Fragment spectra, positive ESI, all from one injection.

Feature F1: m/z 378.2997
101.058, 221 "C5H9O2+"
105.069, 999 "C8H9+"
107.085, 698 "C8H11+"
109.066, 580
109.101, 262 "C8H13+"
111.078, 240
119.084, 748 "C9H11+"
131.086, 287 "C10H11+"
133.100, 511
135.080, 415 "C9H11O+"
135.116, 323 "C10H15+"
143.085, 430 "C11H11+"
149.100, 218
175.147, 297 "C13H19+"
Best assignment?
Ion formula C23H40NO3+; adduct and structure open. Estimated probability 0.91. Observed at 8.9 min.

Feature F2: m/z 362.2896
101.058, 79 "C5H9O2+"
105.069, 212 "C8H9+"
107.085, 498 "C8H11+"
109.101, 999 "C8H13+"
111.079, 209 "C7H11O+"
117.068, 330
125.057, 88
125.096, 251 "C8H13O+"
131.083, 119
144.092, 108 "C11H12+•"
146.105, 137
149.133, 120
188.151, 76
243.170, 188
What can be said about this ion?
Ion formula C19H40NO5+; adduct and structure open. Estimated probability 0.97. Observed at 8.9 min.

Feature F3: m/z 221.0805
105.030, 64
117.070, 71
118.076, 83
137.022, 122 "C7H5O3+"
138.030, 70
145.029, 112
149.058, 82
151.038, 391 "C8H7O3+"
165.019, 69
177.056, 317
178.060, 95
189.053, 81 "C11H9O3+"
205.048, 999 "C11H9O4+"
221.079, 91 "C12H13O4+ (precursor)"
Annotation?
Likely formula C12H12O4 ([M+H]+, ion C12H13O4+). Estimated probability 0.94. Observed at 9.0 min.
Structure candidates for C12H12O4 [M+H]+, most likely first: 0.17 3,7-dimethoxy-2-methylchromen-4-one, COc1ccc2c(=O)c(OC)c(C)oc2c1; 0.83 other

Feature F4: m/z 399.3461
101.059, 999 "C5H9O2+"
105.069, 109 "C8H9+"
107.085, 139 "C8H11+"
109.067, 108
111.044, 270 "C6H7O2+"
119.084, 220 "C9H11+"
121.063, 102
131.085, 108 "C10H11+"
141.066, 116
143.049, 152
145.099, 142
171.114, 236
187.147, 103 "C14H19+"
237.126, 101
Best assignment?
Ion formula C24H47O4+; adduct and structure open. Estimated probability 0.91. Observed at 9.0 min.

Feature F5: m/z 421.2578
101.058, 204
105.070, 999 "C8H9+"
109.065, 156 "C7H9O+"
119.085, 554 "C9H11+"
129.068, 190
131.086, 490 "C10H11+"
133.101, 429
143.084, 260 "C11H11+"
147.078, 174
147.117, 289
159.117, 202
161.095, 180 "C11H13O+"
161.132, 170 "C12H17+"
169.100, 232 "C13H13+"
Which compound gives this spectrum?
Ion formula C24H37O6+; adduct and structure open. Estimated probability 0.92. Observed at 9.0 min.

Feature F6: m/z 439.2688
105.069, 999 "C8H9+"
107.086, 834 "C8H11+"
109.029, 232
117.068, 334
119.084, 329 "C9H11+"
129.068, 188
131.086, 497 "C10H11+"
133.101, 500
135.116, 357 "C10H15+"
143.085, 281 "C11H11+"
145.100, 365 "C11H13+"
147.116, 185 "C11H15+"
159.115, 491
173.132, 224 "C13H17+"
What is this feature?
Best ion formula, uncertain: C24H39O7+. Another ion of the same compound would help confirm this. Estimated probability 0.65. Observed at 9.0 min.

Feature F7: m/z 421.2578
105.070, 524 "C8H9+"
107.085, 326 "C8H11+"
117.069, 340 "C9H9+"
119.084, 999 "C9H11+"
121.100, 376
125.095, 291 "C8H13O+"
129.070, 253
131.085, 241 "C10H11+"
133.101, 509
143.085, 276 "C11H11+"
147.117, 443 "C11H15+"
171.114, 207
175.108, 220
363.212, 214
What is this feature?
Ion formula C24H37O6+; adduct and structure open. Estimated probability 0.95. Observed at 9.0 min.

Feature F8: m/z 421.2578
105.070, 999 "C8H9+"
107.085, 271 "C8H11+"
109.063, 211 "C7H9O+"
109.101, 200 "C8H13+"
119.084, 400 "C9H11+"
121.100, 263
123.078, 275
129.071, 286
131.084, 241 "C10H11+"
133.100, 400
143.083, 226
147.117, 248 "C11H15+"
159.082, 187
173.133, 228
What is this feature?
Ion formula C24H37O6+; adduct and structure open. Estimated probability 0.96. Observed at 9.1 min.

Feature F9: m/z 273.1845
105.069, 999 "C8H9+"
107.085, 230 "C8H11+"
109.064, 815 "C7H9O+"
115.053, 686 "C9H7+"
116.061, 316 "C9H8+•"
117.070, 439 "C9H9+"
119.085, 420 "C9H11+"
121.066, 275
122.072, 304 "C8H10O+•"
131.084, 250 "C10H11+"
133.065, 267 "C9H9O+"
135.079, 243 "C9H11O+"
156.092, 310 "C12H12+•"
159.079, 342 "C11H11O+"
Identity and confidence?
Ion formula C18H25O2+; adduct and structure open. Estimated probability 0.95. Observed at 9.1 min.

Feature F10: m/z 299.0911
152.062, 263 "C12H8+•"
180.057, 456 "C13H8O+•"
181.064, 620 "C13H9O+"
199.038, 371 "C12H7O3+"
208.051, 428 "C14H8O2+•"
209.059, 357 "C14H9O2+"
212.046, 327 "C13H8O3+•"
213.057, 303
223.037, 474
225.053, 468 "C14H9O3+"
241.049, 320
255.064, 999 "C15H11O4+"
267.027, 841
269.043, 380 "C15H9O5+"
Annotation?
Likely formula C17H14O5 ([M+H]+, ion C17H15O5+). Estimated probability 0.95. Observed at 9.1 min.

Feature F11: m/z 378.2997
105.070, 731
107.049, 496 "C7H7O+"
107.085, 999 "C8H11+"
117.067, 180
121.065, 448 "C8H9O+"
121.102, 230
125.094, 151
133.101, 263
135.080, 305 "C9H11O+"
143.085, 167 "C11H11+"
149.093, 277
159.079, 168
159.117, 147 "C12H15+"
277.178, 277 "C17H25O3+"
What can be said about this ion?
Ion formula C23H40NO3+; adduct and structure open. Estimated probability 0.97. Observed at 9.2 min.

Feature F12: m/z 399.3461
101.058, 999 "C5H9O2+"
107.084, 361 "C8H11+"
109.062, 121
111.044, 557 "C6H7O2+"
111.078, 115
121.065, 273 "C8H9O+"
125.093, 183
133.101, 167
145.099, 196
147.117, 115 "C11H15+"
155.083, 106
157.102, 192
219.115, 109
227.069, 112
What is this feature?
Ion formula C24H47O4+; adduct and structure open. Likely class: Fatty Acyls. Estimated probability 0.97. Observed at 9.2 min.
Structure candidates for C24H46O4 [M+H]+, most likely first: 0.11 Dilauroyl peroxide, CCCCCCCCCCCC(=O)OOC(=O)CCCCCCCCCCC; 0.06 bis(7-methyloctyl) hexanedioate, CC(C)CCCCCCOC(=O)CCCCC(=O)OCCCCCCC(C)C; 0.04 6-octadecoxy-6-oxohexanoic acid, CCCCCCCCCCCCCCCCCCOC(=O)CCCCC(=O)O; 0.79 other

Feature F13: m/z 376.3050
105.069, 172 "C8H9+"
107.085, 154 "C8H11+"
109.101, 999 "C8H13+"
123.116, 261 "C9H15+"
125.096, 428 "C8H13O+"
129.069, 237 "C10H9+"
131.083, 110
135.118, 154
140.983, 128
147.120, 133
153.126, 118 "C10H17O+"
155.106, 217 "C9H15O2+"
161.130, 252
206.109, 110
Best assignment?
Ion formula C20H42NO5+; adduct and structure open. Estimated probability 0.91. Observed at 9.3 min.

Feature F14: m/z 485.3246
105.070, 999 "C8H9+"
107.085, 337 "C8H11+"
109.064, 261 "C7H9O+"
113.058, 222
119.084, 537 "C9H11+"
121.099, 300
129.068, 198
131.084, 305 "C10H11+"
145.100, 412 "C11H13+"
147.116, 465 "C11H15+"
151.112, 202
159.114, 300
171.112, 230
187.148, 224 "C14H19+"
Annotation?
Ion formula C30H45O5+; adduct and structure open. Estimated probability 0.99. Observed at 9.3 min.

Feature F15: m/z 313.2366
105.070, 759 "C8H9+"
107.084, 673 "C8H11+"
108.089, 223
109.101, 999 "C8H13+"
123.079, 540 "C8H11O+"
129.071, 601
131.086, 228 "C10H11+"
135.115, 196
151.110, 761
155.088, 253
183.044, 198
223.073, 199
251.093, 271
268.113, 199
Identity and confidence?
Ion formula C18H33O4+; adduct and structure open. Estimated probability 0.96. Observed at 9.3 min.

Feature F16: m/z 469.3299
105.069, 500 "C8H9+"
107.085, 999 "C8H11+"
119.084, 855 "C9H11+"
121.101, 607
123.080, 521 "C8H11O+"
135.116, 461 "C10H15+"
143.085, 450 "C11H11+"
145.101, 414 "C11H13+"
157.100, 498 "C12H13+"
171.116, 689 "C13H15+"
173.132, 742 "C13H17+"
181.101, 413 "C14H13+"
183.116, 715 "C14H15+"
201.125, 388
Annotation?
Ion formula C30H45O4+; adduct and structure open. Estimated probability 0.99. Observed at 9.3 min.

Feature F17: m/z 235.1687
103.053, 408 "C8H7+"
105.070, 999 "C8H9+"
107.085, 129 "C8H11+"
108.056, 320 "C7H8O+•"
109.065, 274 "C7H9O+"
119.084, 448
121.065, 393
121.084, 160
129.068, 644 "C10H9+"
131.048, 210
131.086, 299
133.100, 95
135.062, 211
142.077, 184
Which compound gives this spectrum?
Ion formula C15H23O2+; adduct and structure open. Estimated probability 0.99. Observed at 9.4 min.

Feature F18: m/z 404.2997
105.069, 195 "C8H9+"
107.085, 233 "C8H11+"
109.066, 86
109.101, 999 "C8H13+"
119.084, 132
123.078, 181
129.067, 89
131.085, 60 "C10H11+"
133.100, 95
145.102, 69
167.032, 76 "C8H7O4+"
217.104, 73
229.145, 64
386.089, 58
Identity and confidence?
Ion formula C21H42NO6+; adduct and structure open. Estimated probability 0.96. Observed at 9.5 min.

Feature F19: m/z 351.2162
105.070, 999 "C8H9+"
107.085, 352 "C8H11+"
109.065, 201
109.101, 151 "C8H13+"
117.070, 134 "C9H9+"
119.084, 198
121.101, 209
123.078, 133
133.100, 162
135.116, 199 "C10H15+"
137.058, 318 "C8H9O2+"
147.116, 264 "C11H15+"
211.146, 145
295.057, 155
Best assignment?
Ion formula C20H31O5+; adduct and structure open. Estimated probability 1.00. Observed at 9.7 min.

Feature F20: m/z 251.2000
105.070, 999 "C8H9+"
107.085, 402 "C8H11+"
111.043, 212 "C6H7O2+"
111.081, 188
112.073, 115
117.070, 241 "C9H9+"
119.084, 304 "C9H11+"
121.062, 133
121.101, 181
123.078, 106
125.060, 203
129.068, 160
135.079, 420
165.089, 85 "C10H13O2+"
Annotation?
Ion formula C16H27O2+; adduct and structure open. Estimated probability 0.96. Observed at 9.7 min.

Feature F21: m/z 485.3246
105.069, 503 "C8H9+"
107.085, 370 "C8H11+"
119.086, 342 "C9H11+"
121.102, 249
133.100, 324
135.115, 276
145.101, 429 "C11H13+"
147.078, 213
173.133, 410
175.148, 235 "C13H19+"
213.128, 286
421.310, 216 "C29H41O2+"
467.315, 878 "C30H43O4+"
485.323, 999 "C30H45O5+ (precursor)"
What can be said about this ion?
Ion formula C30H45O5+; adduct and structure open. Estimated probability 1.00. Observed at 9.9 min.

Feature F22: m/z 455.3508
105.068, 351
107.085, 398 "C8H11+"
109.101, 567 "C8H13+"
119.085, 999 "C9H11+"
121.065, 162 "C8H9O+"
121.100, 366
135.117, 279 "C10H15+"
145.101, 475 "C11H13+"
149.094, 264
149.131, 141 "C11H17+"
159.116, 610 "C12H15+"
173.133, 297
187.148, 230 "C14H19+"
255.212, 165
Annotation?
Ion formula C30H47O3+; adduct and structure open. Estimated probability 1.00. Observed at 9.9 min.

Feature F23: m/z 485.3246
105.070, 416 "C8H9+"
107.085, 276 "C8H11+"
109.065, 585 "C7H9O+"
109.101, 263 "C8H13+"
121.101, 272
125.058, 269
133.101, 307
135.079, 300 "C9H11O+"
145.101, 999 "C11H13+"
147.116, 260 "C11H15+"
149.096, 416 "C10H13O+"
151.110, 385 "C10H15O+"
159.115, 339
485.329, 284 "C30H45O5+ (precursor)"
Identity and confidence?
Ion formula C30H45O5+; adduct and structure open. Estimated probability 0.99. Observed at 10.1 min.

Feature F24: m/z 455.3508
105.070, 308 "C8H9+"
107.085, 489 "C8H11+"
109.101, 343 "C8H13+"
119.084, 999 "C9H11+"
121.100, 220
131.084, 172
133.100, 322
145.101, 190
147.116, 187 "C11H15+"
157.100, 193 "C12H13+"
159.117, 206 "C12H15+"
171.114, 288
213.163, 210 "C16H21+"
295.202, 186
Which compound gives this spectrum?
Ion formula C30H47O3+; adduct and structure open. Estimated probability 0.99. Observed at 10.2 min.

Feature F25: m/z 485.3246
105.070, 311 "C8H9+"
107.086, 999 "C8H11+"
109.102, 291
111.079, 563 "C7H11O+"
121.100, 390
133.101, 578
137.095, 278 "C9H13O+"
143.085, 571 "C11H11+"
147.116, 528 "C11H15+"
149.093, 733
161.095, 370 "C11H13O+"
195.119, 375
215.179, 495 "C16H23+"
217.119, 388
What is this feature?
Ion formula C30H45O5+; adduct and structure open. Estimated probability 0.94. Observed at 10.3 min.

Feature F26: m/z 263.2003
105.069, 999 "C8H9+"
107.085, 89 "C8H11+"
109.064, 245 "C7H9O+"
109.101, 127 "C8H13+"
117.070, 146 "C9H9+"
119.084, 199 "C9H11+"
120.089, 99
121.099, 114
129.068, 138 "C10H9+"
131.086, 153 "C10H11+"
142.077, 104 "C11H10+•"
145.102, 188
147.082, 83
155.083, 89
Annotation?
Ion formula C17H27O2+; adduct and structure open. Estimated probability 0.96. Observed at 10.3 min.

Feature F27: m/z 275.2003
103.056, 103
105.069, 999 "C8H9+"
107.049, 323 "C7H7O+"
117.069, 269 "C9H9+"
119.084, 578 "C9H11+"
121.065, 218 "C8H9O+"
121.099, 140
129.071, 133
131.085, 285 "C10H11+"
145.064, 140 "C10H9O+"
145.100, 568 "C11H13+"
147.116, 144 "C11H15+"
153.070, 201
158.103, 106
Best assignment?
Ion formula C18H27O2+; adduct and structure open. Estimated probability 1.00. Observed at 10.3 min.

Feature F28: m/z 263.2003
104.062, 102 "C8H8+•"
105.070, 999 "C8H9+"
107.071, 213
107.085, 384 "C8H11+"
109.064, 245 "C7H9O+"
117.067, 151
119.085, 299 "C9H11+"
121.097, 153
127.053, 123
128.061, 99
130.077, 112 "C10H10+•"
131.085, 322 "C10H11+"
135.098, 100
179.087, 190
Identity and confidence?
Ion formula C17H27O2+; adduct and structure open. Estimated probability 0.98. Observed at 10.3 min.

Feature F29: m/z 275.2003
103.054, 146 "C8H7+"
105.070, 999 "C8H9+"
107.047, 171
107.085, 115 "C8H11+"
115.052, 117
117.069, 116 "C9H9+"
119.084, 397 "C9H11+"
127.956, 116
129.070, 131 "C10H9+"
133.065, 82 "C9H9O+"
133.101, 249
135.078, 68
145.097, 112
185.058, 82
Which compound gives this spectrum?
Ion formula C18H27O2+; adduct and structure open. Estimated probability 1.00. Observed at 10.4 min.

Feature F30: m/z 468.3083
104.107, 999 "C5H14NO+"
105.070, 34
107.085, 66 "C8H11+"
119.088, 39
125.000, 227 "C2H6O4P+"
125.096, 51 "C8H13O+"
133.100, 24
146.101, 32
147.119, 40
162.097, 29
166.063, 92 "C12H8N+"
184.073, 646 "C5H15NO4P+"
197.119, 21
285.241, 27
Annotation?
Lipid: LPC 14:0 (C22H46NO7P, [M+H]+). Branching and the place of the chain on the backbone are not determined. Observed at 10.4 min.

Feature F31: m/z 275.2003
103.056, 69
105.069, 999 "C8H9+"
107.048, 160 "C7H7O+"
107.088, 87
111.042, 137
117.069, 447 "C9H9+"
119.085, 276 "C9H11+"
121.100, 205
133.096, 170
142.073, 73
146.094, 101
177.126, 250 "C12H17O+"
185.129, 131
189.068, 87
Identity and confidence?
Ion formula C18H27O2+; adduct and structure open. Estimated probability 0.97. Observed at 10.4 min.
Structure candidates for C18H26O2 [M+H]+, most likely first: 0.17 Empenthrin, C#CC(OC(=O)C1C(C=C(C)C)C1(C)C)C(C)=CCC; 0.05 Cinmethylin, Cc1ccccc1COC1CC2(C(C)C)CCC1(C)O2; 0.78 other

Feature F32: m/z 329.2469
105.070, 928 "C8H9+"
107.085, 999 "C8H11+"
109.063, 461
117.069, 904 "C9H9+"
119.084, 902 "C9H11+"
121.100, 542
131.086, 488
133.100, 599
143.085, 452 "C11H11+"
145.100, 527 "C11H13+"
147.116, 539 "C11H15+"
157.100, 425 "C12H13+"
159.116, 379 "C12H15+"
171.116, 573 "C13H15+"
Identity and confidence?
Ion formula C22H33O2+; adduct and structure open. Estimated probability 0.99. Observed at 10.4 min.

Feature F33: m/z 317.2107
105.069, 999 "C8H9+"
107.085, 211 "C8H11+"
109.064, 142 "C7H9O+"
118.076, 100
119.086, 186 "C9H11+"
121.099, 109
128.062, 250 "C10H8+•"
130.075, 103
131.084, 189 "C10H11+"
133.101, 400
142.077, 127 "C11H10+•"
147.079, 171 "C10H11O+"
147.115, 265
156.093, 120 "C12H12+•"
Which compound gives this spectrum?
Ion formula C20H29O3+; adduct and structure open. Estimated probability 1.00. Observed at 10.5 min.

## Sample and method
Organism or sample type: Oldenlandia diffusa
MS platform: 6545 Q-TOF LC/MS
Preparation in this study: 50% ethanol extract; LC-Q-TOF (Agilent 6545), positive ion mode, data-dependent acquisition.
Study design: Herbal medicine extract of Oldenlandia diffusa (BHSSC) was prepared with 50% ethanol and profiled by LC-Q-TOF in positive ion mode. Five replicate data-dependent acquisition runs are provided with no comparison groups.
Extract: 50% ethanol
Material: herbal medicine (traditional Chinese medicine) extract
Dataset: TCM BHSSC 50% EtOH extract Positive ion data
